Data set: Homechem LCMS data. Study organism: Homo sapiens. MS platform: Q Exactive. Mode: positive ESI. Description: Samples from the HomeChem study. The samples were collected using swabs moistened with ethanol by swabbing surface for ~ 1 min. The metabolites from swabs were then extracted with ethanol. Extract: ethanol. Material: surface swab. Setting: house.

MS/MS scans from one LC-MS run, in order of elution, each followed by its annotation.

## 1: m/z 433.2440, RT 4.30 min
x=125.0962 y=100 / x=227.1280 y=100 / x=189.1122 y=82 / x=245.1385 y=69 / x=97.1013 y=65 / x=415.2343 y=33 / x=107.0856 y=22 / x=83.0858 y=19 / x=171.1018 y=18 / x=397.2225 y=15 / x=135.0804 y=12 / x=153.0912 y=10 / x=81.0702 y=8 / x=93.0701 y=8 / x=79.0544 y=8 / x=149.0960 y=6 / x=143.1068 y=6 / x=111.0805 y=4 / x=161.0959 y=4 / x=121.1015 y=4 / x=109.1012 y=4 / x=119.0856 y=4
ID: Ion formula probably C21H37O9+.
Peaks: 79.0544: C6H7+; 81.0702: C6H9+; 83.0858: C6H11+; 93.0701: C7H9+; 97.1013: C7H13+; 107.0856: C8H11+; 111.0805: C7H11O+; 121.1015: C9H13+; 143.1068: C8H15O2+; 149.0960: C10H13O+; 153.0912: C9H13O2+; 161.0959: C11H13O+; 171.1018: C9H15O3+; 189.1122: C9H17O4+; 227.1280: C12H19O4+; 245.1385: C12H21O5+ (loss of C9H16O4); 397.2225: C21H33O7+ (loss of 2 H2O); 415.2343: C21H35O8+ (loss of H2O)

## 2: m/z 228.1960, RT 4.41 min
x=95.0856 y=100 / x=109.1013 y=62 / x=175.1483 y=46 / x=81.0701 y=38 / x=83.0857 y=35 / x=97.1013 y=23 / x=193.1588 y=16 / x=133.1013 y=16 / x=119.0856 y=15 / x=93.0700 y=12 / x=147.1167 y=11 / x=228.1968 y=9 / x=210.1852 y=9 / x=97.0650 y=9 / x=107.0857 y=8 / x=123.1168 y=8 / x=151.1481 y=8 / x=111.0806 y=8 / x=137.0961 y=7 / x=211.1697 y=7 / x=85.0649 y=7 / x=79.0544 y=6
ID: The ion is C13H26NO2+. Class: Fatty Acyls.
Peaks: 79.0544: C6H7+ (loss of C7H19NO2); 81.0701: C6H9+ (loss of C7H17NO2); 83.0857: C6H11+ (loss of C7H15NO2); 85.0649: C5H9O+ (loss of C8H17NO); 93.0700: C7H9+ (loss of C6H17NO2); 95.0856: C7H11+ (loss of C6H15NO2); 97.0650: C6H9O+ (loss of C7H17NO); 97.1013: C7H13+ (loss of C6H13NO2); 107.0857: C8H11+ (loss of C5H15NO2); 109.1013: C8H13+ (loss of C5H13NO2); 111.0806: C7H11O+ (loss of C6H15NO); 119.0856: C9H11+ (loss of C4H15NO2); 123.1168: C9H15+ (loss of C4H11NO2); 133.1013: C10H13+ (loss of C3H13NO2); 147.1167: C11H15+ (loss of C2H11NO2); 151.1481: C11H19+ (loss of C2H7NO2); 175.1483: C13H19+ (loss of 2 H2O + NH3); 193.1588: C13H21O+ (loss of H2O + NH3); 210.1852: C13H24NO+ (loss of H2O); 211.1697: C13H23O2+ (loss of NH3); 228.1968: C13H26NO2+ (precursor)

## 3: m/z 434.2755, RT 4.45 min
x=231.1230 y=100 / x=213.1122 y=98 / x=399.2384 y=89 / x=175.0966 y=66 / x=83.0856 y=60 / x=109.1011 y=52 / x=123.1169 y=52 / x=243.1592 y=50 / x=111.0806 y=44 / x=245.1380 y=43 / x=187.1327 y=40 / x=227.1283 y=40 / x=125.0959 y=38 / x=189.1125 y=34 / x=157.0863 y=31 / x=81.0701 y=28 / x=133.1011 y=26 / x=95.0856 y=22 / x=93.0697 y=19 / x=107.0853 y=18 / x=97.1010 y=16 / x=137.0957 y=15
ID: Ion C21H40NO8+, likely [M+NH4]+ of C21H36O8; structure open.
Peaks: 81.0701: C6H9+; 83.0856: C6H11+; 93.0697: C7H9+; 95.0856: C7H11+; 97.1010: C7H13+; 107.0853: C8H11+; 109.1011: C8H13+; 111.0806: C7H11O+; 123.1169: C9H15+; 133.1011: C10H13+; 137.0957: C9H13O+; 157.0863: C8H13O3+; 175.0966: C8H15O4+; 187.1327: C10H19O3+; 189.1125: C9H17O4+; 213.1122: C11H17O4+; 227.1283: C12H19O4+; 231.1230: C11H19O5+; 243.1592: C13H23O4+ (loss of C8H17NO4); 245.1380: C12H21O5+ (loss of C9H19NO3); 399.2384: C21H35O7+ (loss of H2O + NH3)

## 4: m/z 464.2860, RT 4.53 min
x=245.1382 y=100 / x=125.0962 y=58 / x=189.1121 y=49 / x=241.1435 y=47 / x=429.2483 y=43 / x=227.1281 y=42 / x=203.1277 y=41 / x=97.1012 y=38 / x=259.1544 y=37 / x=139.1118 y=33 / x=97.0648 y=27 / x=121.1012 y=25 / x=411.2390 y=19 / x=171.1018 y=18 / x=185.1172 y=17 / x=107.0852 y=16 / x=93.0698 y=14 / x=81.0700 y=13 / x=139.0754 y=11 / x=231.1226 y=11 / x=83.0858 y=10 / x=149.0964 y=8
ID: Ion C22H42NO9+, likely [M+NH4]+ of C22H38O9; structure open.
Peaks: 81.0700: C6H9+; 83.0858: C6H11+; 93.0698: C7H9+; 97.0648: C6H9O+; 97.1012: C7H13+; 107.0852: C8H11+; 121.1012: C9H13+; 139.0754: C8H11O2+; 139.1118: C9H15O+; 149.0964: C10H13O+; 171.1018: C9H15O3+; 185.1172: C10H17O3+; 189.1121: C9H17O4+; 203.1277: C10H19O4+; 227.1281: C12H19O4+; 231.1226: C11H19O5+; 241.1435: C13H21O4+; 245.1382: C12H21O5+; 259.1544: C13H23O5+; 411.2390: C22H35O7+ (loss of 2 H2O + NH3); 429.2483: C22H37O8+ (loss of H2O + NH3)
Structure candidates for C22H38O9 [M+NH4]+, most likely first: COC(=O)CCCCCCCC(=O)OCC(O)COC(=O)CCCCCCCC(=O)O (in silico) 0.05; COC(=O)CCCCCCCC(=O)OC(CO)COC(=O)CCCCCCCC(=O)O (in silico) 0.04; COC(=O)CCCCCCCC(=O)OCC(CO)OC(=O)CCCCCCCC(=O)O (in silico) 0.04; not listed 0.87

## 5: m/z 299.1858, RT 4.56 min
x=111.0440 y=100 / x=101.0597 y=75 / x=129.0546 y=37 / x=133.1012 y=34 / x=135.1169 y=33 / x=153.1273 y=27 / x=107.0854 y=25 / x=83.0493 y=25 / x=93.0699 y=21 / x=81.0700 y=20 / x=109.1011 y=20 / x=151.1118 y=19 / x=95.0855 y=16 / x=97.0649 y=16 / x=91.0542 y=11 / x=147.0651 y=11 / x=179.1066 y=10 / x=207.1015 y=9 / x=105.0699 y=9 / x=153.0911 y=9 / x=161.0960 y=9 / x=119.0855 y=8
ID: The ion is C16H27O5+.
Peaks: 81.0700: C6H9+; 83.0493: C5H7O+; 91.0542: C7H7+; 93.0699: C7H9+; 95.0855: C7H11+; 97.0649: C6H9O+; 101.0597: C5H9O2+ (loss of C11H18O3); 105.0699: C8H9+ (loss of C8H18O5); 107.0854: C8H11+ (loss of C8H16O5); 109.1011: C8H13+ (loss of C8H14O5); 111.0440: C6H7O2+ (loss of C10H20O3); 119.0855: C9H11+ (loss of C7H16O5); 129.0546: C6H9O3+ (loss of C10H18O2); 133.1012: C10H13+ (loss of C6H14O5); 135.1169: C10H15+ (loss of C6H12O5); 147.0651: C6H11O4+ (loss of C10H16O); 151.1118: C10H15O+ (loss of C6H12O4); 153.0911: C9H13O2+ (loss of C7H14O3); 153.1273: C10H17O+ (loss of C6H10O4); 161.0960: C11H13O+ (loss of C5H14O4); 179.1066: C11H15O2+ (loss of C5H12O3)

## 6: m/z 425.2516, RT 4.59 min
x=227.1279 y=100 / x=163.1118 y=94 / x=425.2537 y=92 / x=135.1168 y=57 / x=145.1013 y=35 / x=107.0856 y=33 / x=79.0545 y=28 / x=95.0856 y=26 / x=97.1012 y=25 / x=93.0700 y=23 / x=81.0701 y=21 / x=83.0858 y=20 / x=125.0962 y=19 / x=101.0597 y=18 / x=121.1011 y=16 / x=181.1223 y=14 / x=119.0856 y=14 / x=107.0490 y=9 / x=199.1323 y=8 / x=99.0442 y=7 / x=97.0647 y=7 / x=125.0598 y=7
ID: Ion formula probably C23H37O7+.
Peaks: 79.0545: C6H7+; 81.0701: C6H9+; 83.0858: C6H11+; 93.0700: C7H9+; 95.0856: C7H11+; 97.0647: C6H9O+; 97.1012: C7H13+; 99.0442: C5H7O2+; 101.0597: C5H9O2+; 107.0490: C7H7O+; 107.0856: C8H11+; 119.0856: C9H11+; 121.1011: C9H13+; 125.0598: C7H9O2+; 135.1168: C10H15+; 145.1013: C11H13+; 163.1118: C11H15O+; 181.1223: C11H17O2+; 199.1323: C11H19O3+; 227.1279: C12H19O4+ (loss of C11H18O3); 425.2537: C23H37O7+ (precursor)

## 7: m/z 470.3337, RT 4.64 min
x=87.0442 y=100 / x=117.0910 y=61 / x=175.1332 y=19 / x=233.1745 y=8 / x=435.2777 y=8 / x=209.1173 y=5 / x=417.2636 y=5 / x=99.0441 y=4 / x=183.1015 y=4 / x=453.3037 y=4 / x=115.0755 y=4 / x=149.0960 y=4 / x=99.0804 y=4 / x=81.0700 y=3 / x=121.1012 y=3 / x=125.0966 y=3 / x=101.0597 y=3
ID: Ion C22H48NO9+, likely [M+NH4]+ of C22H44O9; structure open.
Peaks: 87.0442: C4H7O2+; 99.0441: C5H7O2+; 115.0755: C6H11O2+; 117.0910: C6H13O2+; 175.1332: C9H19O3+; 183.1015: C10H15O3+; 209.1173: C12H17O3+; 233.1745: C12H25O4+; 453.3037: C22H45O9+ (loss of NH3)

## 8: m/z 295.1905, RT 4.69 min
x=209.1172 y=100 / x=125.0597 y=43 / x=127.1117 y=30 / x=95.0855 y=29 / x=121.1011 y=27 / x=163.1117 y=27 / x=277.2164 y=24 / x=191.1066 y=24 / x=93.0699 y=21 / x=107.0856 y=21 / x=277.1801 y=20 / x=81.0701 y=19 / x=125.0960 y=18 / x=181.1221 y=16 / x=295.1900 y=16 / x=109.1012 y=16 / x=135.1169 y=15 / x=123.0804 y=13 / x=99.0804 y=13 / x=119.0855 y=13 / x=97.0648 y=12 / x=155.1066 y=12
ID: Level 3: related to the [M+H]+ ion of Walleminone, C=C1CC(O)C(O)C(C)C(=O)CC2C1CC2(C)C, with +C2H2O (+42.0106 Da). Likely C17H26O4, observed as [M+H]+. The formula is firmer than the structure.
Peaks: 81.0701: C6H9+; 93.0699: C7H9+; 95.0855: C7H11+; 97.0648: C6H9O+ (loss of C11H18O3); 99.0804: C6H11O+ (loss of C11H16O3); 107.0856: C8H11+ (loss of C9H16O4); 109.1012: C8H13+ (loss of C9H14O4); 119.0855: C9H11+ (loss of C8H16O4); 121.1011: C9H13+ (loss of C8H14O4); 123.0804: C8H11O+ (loss of C9H16O3); 125.0597: C7H9O2+ (loss of C10H18O2); 135.1169: C10H15+ (loss of C7H12O4); 155.1066: C9H15O2+ (loss of C8H12O2); 163.1117: C11H15O+ (loss of C6H12O3); 181.1221: C11H17O2+ (loss of C6H10O2); 191.1066: C12H15O2+ (loss of C5H12O2); 209.1172: C12H17O3+ (loss of C5H10O); 277.1801: C17H25O3+ (loss of H2O); 295.1900: C17H27O4+ (precursor)

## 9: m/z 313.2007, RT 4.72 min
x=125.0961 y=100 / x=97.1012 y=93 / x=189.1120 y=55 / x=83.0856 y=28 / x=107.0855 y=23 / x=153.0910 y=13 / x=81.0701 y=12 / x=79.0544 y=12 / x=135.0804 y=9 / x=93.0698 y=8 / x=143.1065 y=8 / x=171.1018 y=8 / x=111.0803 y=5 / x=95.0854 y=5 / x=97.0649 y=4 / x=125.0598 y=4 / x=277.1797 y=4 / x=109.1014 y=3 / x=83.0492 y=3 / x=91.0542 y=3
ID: Ion formula probably C17H29O5+.
Peaks: 79.0544: C6H7+; 81.0701: C6H9+; 83.0856: C6H11+; 93.0698: C7H9+; 95.0854: C7H11+; 97.0649: C6H9O+; 97.1012: C7H13+; 107.0855: C8H11+; 111.0803: C7H11O+; 143.1065: C8H15O2+ (loss of C9H14O3); 153.0910: C9H13O2+ (loss of C8H16O3); 171.1018: C9H15O3+ (loss of C8H14O2); 189.1120: C9H17O4+ (loss of C8H12O)

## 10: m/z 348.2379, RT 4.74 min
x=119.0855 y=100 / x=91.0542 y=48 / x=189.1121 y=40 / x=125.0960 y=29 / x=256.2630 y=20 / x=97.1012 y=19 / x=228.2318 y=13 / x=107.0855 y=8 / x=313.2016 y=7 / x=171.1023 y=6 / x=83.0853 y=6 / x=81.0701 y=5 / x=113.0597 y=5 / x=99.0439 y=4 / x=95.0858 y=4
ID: Ion formula probably C17H34NO6+.
Peaks: 81.0701: C6H9+; 83.0853: C6H11+; 91.0542: C7H7+; 97.1012: C7H13+; 99.0439: C5H7O2+; 107.0855: C8H11+; 113.0597: C6H9O2+; 119.0855: C9H11+; 171.1023: C9H15O3+ (loss of C8H19NO3); 189.1121: C9H17O4+ (loss of C8H17NO2); 228.2318: C14H30NO+ (loss of C3H4O5); 313.2016: C17H29O5+ (loss of H2O + NH3)

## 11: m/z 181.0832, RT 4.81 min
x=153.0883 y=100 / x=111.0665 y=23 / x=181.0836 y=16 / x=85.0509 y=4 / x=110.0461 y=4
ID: Ion formula probably C6H9N6O+.
Peaks: 111.0665: C4H7N4+ (loss of C2H2N2O); 181.0836: C6H9N6O+ (precursor)

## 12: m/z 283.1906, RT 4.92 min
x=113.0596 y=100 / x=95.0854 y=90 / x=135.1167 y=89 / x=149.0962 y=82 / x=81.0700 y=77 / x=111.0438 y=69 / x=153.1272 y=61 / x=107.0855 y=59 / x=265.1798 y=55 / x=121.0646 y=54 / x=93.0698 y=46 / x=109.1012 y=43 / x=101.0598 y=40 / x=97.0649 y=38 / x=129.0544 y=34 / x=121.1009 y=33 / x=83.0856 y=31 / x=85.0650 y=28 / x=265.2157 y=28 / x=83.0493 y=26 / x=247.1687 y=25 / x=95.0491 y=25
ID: The ion is C16H27O4+.
Peaks: 81.0700: C6H9+; 83.0493: C5H7O+; 83.0856: C6H11+; 85.0650: C5H9O+ (loss of C11H18O3); 93.0698: C7H9+ (loss of C9H18O4); 95.0491: C6H7O+ (loss of C10H20O3); 95.0854: C7H11+ (loss of C9H16O4); 97.0649: C6H9O+ (loss of C10H18O3); 101.0598: C5H9O2+ (loss of C11H18O2); 107.0855: C8H11+ (loss of C8H16O4); 109.1012: C8H13+ (loss of C8H14O4); 111.0438: C6H7O2+ (loss of C10H20O2); 113.0596: C6H9O2+ (loss of C10H18O2); 121.0646: C8H9O+ (loss of C8H18O3); 121.1009: C9H13+ (loss of C7H14O4); 129.0544: C6H9O3+ (loss of C10H18O); 135.1167: C10H15+ (loss of C6H12O4); 149.0962: C10H13O+ (loss of C6H14O3); 153.1272: C10H17O+ (loss of C6H10O3); 247.1687: C16H23O2+ (loss of 2 H2O); 265.1798: C16H25O3+ (loss of H2O)

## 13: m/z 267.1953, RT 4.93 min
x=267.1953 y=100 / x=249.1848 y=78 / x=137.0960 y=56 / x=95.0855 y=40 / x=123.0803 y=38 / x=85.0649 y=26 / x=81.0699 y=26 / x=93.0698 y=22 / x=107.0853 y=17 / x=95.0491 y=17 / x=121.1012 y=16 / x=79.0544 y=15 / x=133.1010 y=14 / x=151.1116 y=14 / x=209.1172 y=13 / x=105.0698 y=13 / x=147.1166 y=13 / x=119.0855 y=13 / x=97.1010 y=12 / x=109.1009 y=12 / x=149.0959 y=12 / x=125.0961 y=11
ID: The ion is C16H27O3+.
Peaks: 79.0544: C6H7+ (loss of C10H20O3); 81.0699: C6H9+ (loss of C10H18O3); 85.0649: C5H9O+ (loss of C11H18O2); 93.0698: C7H9+ (loss of C9H18O3); 95.0491: C6H7O+ (loss of C10H20O2); 95.0855: C7H11+ (loss of C9H16O3); 97.1010: C7H13+ (loss of C9H14O3); 105.0698: C8H9+ (loss of C8H18O3); 107.0853: C8H11+ (loss of C8H16O3); 109.1009: C8H13+ (loss of C8H14O3); 119.0855: C9H11+ (loss of C7H16O3); 121.1012: C9H13+ (loss of C7H14O3); 123.0803: C8H11O+ (loss of C8H16O2); 133.1010: C10H13+ (loss of C6H14O3); 137.0960: C9H13O+ (loss of C7H14O2); 147.1166: C11H15+ (loss of C5H12O3); 149.0959: C10H13O+ (loss of C6H14O2); 151.1116: C10H15O+ (loss of C6H12O2); 209.1172: C12H17O3+ (loss of C4H10); 249.1848: C16H25O2+ (loss of H2O); 267.1953: C16H27O3+ (precursor)

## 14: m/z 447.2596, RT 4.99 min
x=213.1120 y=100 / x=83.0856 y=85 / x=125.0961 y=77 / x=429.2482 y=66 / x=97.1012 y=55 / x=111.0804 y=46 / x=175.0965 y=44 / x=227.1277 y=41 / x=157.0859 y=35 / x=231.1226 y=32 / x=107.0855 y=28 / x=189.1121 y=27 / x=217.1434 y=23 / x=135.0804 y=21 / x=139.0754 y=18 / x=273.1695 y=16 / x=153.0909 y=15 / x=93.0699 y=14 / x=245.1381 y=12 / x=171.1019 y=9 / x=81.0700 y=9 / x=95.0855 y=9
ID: Ion C22H39O9+, likely [M+H]+ of C22H38O9; structure open.
Peaks: 81.0700: C6H9+; 83.0856: C6H11+; 93.0699: C7H9+; 95.0855: C7H11+; 97.1012: C7H13+; 107.0855: C8H11+; 111.0804: C7H11O+; 139.0754: C8H11O2+; 153.0909: C9H13O2+; 157.0859: C8H13O3+; 171.1019: C9H15O3+; 175.0965: C8H15O4+; 189.1121: C9H17O4+; 213.1120: C11H17O4+; 217.1434: C11H21O4+; 227.1277: C12H19O4+; 231.1226: C11H19O5+; 245.1381: C12H21O5+; 273.1695: C14H25O5+ (loss of C8H14O4); 429.2482: C22H37O8+ (loss of H2O)

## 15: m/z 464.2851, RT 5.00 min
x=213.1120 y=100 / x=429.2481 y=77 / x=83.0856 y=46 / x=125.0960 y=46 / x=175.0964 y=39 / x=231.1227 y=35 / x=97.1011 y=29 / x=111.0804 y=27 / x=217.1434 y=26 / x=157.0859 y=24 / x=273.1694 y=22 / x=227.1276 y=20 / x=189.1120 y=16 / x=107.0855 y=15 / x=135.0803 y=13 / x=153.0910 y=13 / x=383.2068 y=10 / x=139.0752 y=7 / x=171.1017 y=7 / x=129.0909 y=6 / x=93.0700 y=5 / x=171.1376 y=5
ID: Ion C22H42NO9+, likely [M+NH4]+ of C22H38O9; structure open.
Peaks: 83.0856: C6H11+; 93.0700: C7H9+; 97.1011: C7H13+; 107.0855: C8H11+; 111.0804: C7H11O+; 129.0909: C7H13O2+; 139.0752: C8H11O2+; 153.0910: C9H13O2+; 157.0859: C8H13O3+; 171.1017: C9H15O3+; 171.1376: C10H19O2+; 175.0964: C8H15O4+; 189.1120: C9H17O4+; 213.1120: C11H17O4+; 217.1434: C11H21O4+; 227.1276: C12H19O4+; 231.1227: C11H19O5+; 273.1694: C14H25O5+ (loss of C8H17NO4); 383.2068: C20H31O7+ (loss of C2H11NO2); 429.2481: C22H37O8+ (loss of H2O + NH3)

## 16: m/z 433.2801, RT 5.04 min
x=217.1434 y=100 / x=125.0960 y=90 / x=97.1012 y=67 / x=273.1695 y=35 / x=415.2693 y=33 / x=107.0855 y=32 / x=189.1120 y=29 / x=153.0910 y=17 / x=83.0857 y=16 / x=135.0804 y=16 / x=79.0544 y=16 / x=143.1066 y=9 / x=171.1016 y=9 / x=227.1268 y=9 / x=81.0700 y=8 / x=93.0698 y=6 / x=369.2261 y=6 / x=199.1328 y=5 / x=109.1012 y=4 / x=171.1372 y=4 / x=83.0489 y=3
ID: Ion formula probably C22H41O8+.
Peaks: 79.0544: C6H7+; 81.0700: C6H9+; 83.0857: C6H11+; 93.0698: C7H9+; 97.1012: C7H13+; 107.0855: C8H11+; 109.1012: C8H13+; 143.1066: C8H15O2+; 153.0910: C9H13O2+; 171.1016: C9H15O3+; 171.1372: C10H19O2+; 189.1120: C9H17O4+; 199.1328: C11H19O3+; 217.1434: C11H21O4+; 227.1268: C12H19O4+; 273.1695: C14H25O5+ (loss of C8H16O3); 369.2261: C20H33O6+ (loss of C2H8O2); 415.2693: C22H39O7+ (loss of H2O)

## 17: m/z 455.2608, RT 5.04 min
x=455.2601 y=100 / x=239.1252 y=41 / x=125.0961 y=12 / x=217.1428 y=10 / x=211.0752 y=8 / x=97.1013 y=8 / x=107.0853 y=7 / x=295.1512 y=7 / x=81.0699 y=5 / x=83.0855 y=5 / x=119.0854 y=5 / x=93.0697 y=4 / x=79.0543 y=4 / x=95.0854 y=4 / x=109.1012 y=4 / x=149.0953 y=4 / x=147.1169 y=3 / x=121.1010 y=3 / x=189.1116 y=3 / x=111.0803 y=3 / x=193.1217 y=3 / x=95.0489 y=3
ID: The ion is C22H40NaO8+. Another ion of the same compound would help confirm this.
Peaks: 79.0543: C6H7+; 81.0699: C6H9+; 83.0855: C6H11+; 93.0697: C7H9+; 95.0489: C6H7O+; 95.0854: C7H11+; 97.1013: C7H13+; 107.0853: C8H11+; 109.1012: C8H13+; 111.0803: C7H11O+; 119.0854: C9H11+; 121.1010: C9H13+; 147.1169: C11H15+; 149.0953: C10H13O+; 189.1116: C9H17O4+; 193.1217: C12H17O2+; 211.0752: C14H11O2+; 217.1428: C11H21O4+; 239.1252: C11H20NaO4+; 295.1512: C14H24NaO5+ (loss of C8H16O3); 455.2601: C22H40NaO8+ (precursor)

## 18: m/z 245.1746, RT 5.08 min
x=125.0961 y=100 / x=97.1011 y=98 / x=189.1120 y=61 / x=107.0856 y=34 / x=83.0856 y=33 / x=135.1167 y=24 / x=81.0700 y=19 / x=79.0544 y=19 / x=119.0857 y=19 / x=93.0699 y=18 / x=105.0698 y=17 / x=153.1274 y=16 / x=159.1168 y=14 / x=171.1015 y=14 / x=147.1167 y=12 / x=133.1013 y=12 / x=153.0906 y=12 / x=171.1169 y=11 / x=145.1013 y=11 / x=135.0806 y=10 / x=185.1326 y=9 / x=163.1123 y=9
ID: Ion C13H25O4+, likely [M+H]+ of C13H24O4; structure open.
Peaks: 79.0544: C6H7+ (loss of C7H18O4); 81.0700: C6H9+ (loss of C7H16O4); 83.0856: C6H11+ (loss of C7H14O4); 93.0699: C7H9+ (loss of C6H16O4); 97.1011: C7H13+ (loss of C6H12O4); 105.0698: C8H9+ (loss of C5H16O4); 107.0856: C8H11+ (loss of C5H14O4); 119.0857: C9H11+ (loss of C4H14O4); 133.1013: C10H13+ (loss of C3H12O4); 135.1167: C10H15+ (loss of C3H10O4); 145.1013: C11H13+ (loss of C2H12O4); 147.1167: C11H15+ (loss of C2H10O4); 153.1274: C10H17O+ (loss of C3H8O3); 159.1168: C12H15+ (loss of CH10O4); 163.1123: C11H15O+ (loss of C2H10O3); 171.1015: C9H15O3+ (loss of C4H10O); 189.1120: C9H17O4+ (loss of C4H8)

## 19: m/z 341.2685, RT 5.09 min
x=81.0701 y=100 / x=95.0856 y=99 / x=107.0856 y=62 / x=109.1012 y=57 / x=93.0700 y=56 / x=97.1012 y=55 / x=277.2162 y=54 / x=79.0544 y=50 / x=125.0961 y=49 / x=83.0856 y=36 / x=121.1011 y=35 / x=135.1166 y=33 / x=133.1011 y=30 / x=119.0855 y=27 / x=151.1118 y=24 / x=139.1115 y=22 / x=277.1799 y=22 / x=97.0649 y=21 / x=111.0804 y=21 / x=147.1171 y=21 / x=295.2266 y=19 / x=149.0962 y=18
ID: Ion C20H37O4+, likely [M+H]+ of C20H36O4; structure open.
Peaks: 79.0544: C6H7+; 81.0701: C6H9+; 83.0856: C6H11+; 93.0700: C7H9+; 95.0856: C7H11+; 97.0649: C6H9O+; 97.1012: C7H13+; 107.0856: C8H11+; 109.1012: C8H13+; 111.0804: C7H11O+; 119.0855: C9H11+; 121.1011: C9H13+; 133.1011: C10H13+; 135.1166: C10H15+; 139.1115: C9H15O+; 147.1171: C11H15+ (loss of C9H22O4); 149.0962: C10H13O+ (loss of C10H24O3); 151.1118: C10H15O+ (loss of C10H22O3); 277.2162: C18H29O2+ (loss of C2H8O2); 295.2266: C18H31O3+ (loss of C2H6O)

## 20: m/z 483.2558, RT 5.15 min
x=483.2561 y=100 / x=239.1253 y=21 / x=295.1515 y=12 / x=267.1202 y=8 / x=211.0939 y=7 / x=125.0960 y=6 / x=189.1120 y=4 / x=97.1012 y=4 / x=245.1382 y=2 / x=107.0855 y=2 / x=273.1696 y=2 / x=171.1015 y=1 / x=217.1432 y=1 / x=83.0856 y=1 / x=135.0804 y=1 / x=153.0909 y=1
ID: Ion C23H40NaO9+, likely [M+Na]+ of C23H40O9; structure open. Class: Glycerolipids.
Peaks: 83.0856: C6H11+; 97.1012: C7H13+; 107.0855: C8H11+; 153.0909: C9H13O2+; 171.1015: C9H15O3+; 189.1120: C9H17O4+; 211.0939: C9H16NaO4+; 217.1432: C11H21O4+; 239.1253: C11H20NaO4+; 245.1382: C12H21O5+; 267.1202: C12H20NaO5+; 273.1696: C14H25O5+; 295.1515: C14H24NaO5+ (loss of C9H16O4); 483.2561: C23H40NaO9+ (precursor)
Structure candidates for C23H40O9 [M+Na]+, most likely first: CCOC(=O)CCCCCCCC(=O)OCC(CO)OC(=O)CCCCCCCC(=O)O (in silico) 0.07; CCOC(=O)CCCCCCCC(=O)OCC(O)COC(=O)CCCCCCCC(=O)O (in silico) 0.03; not listed 0.90
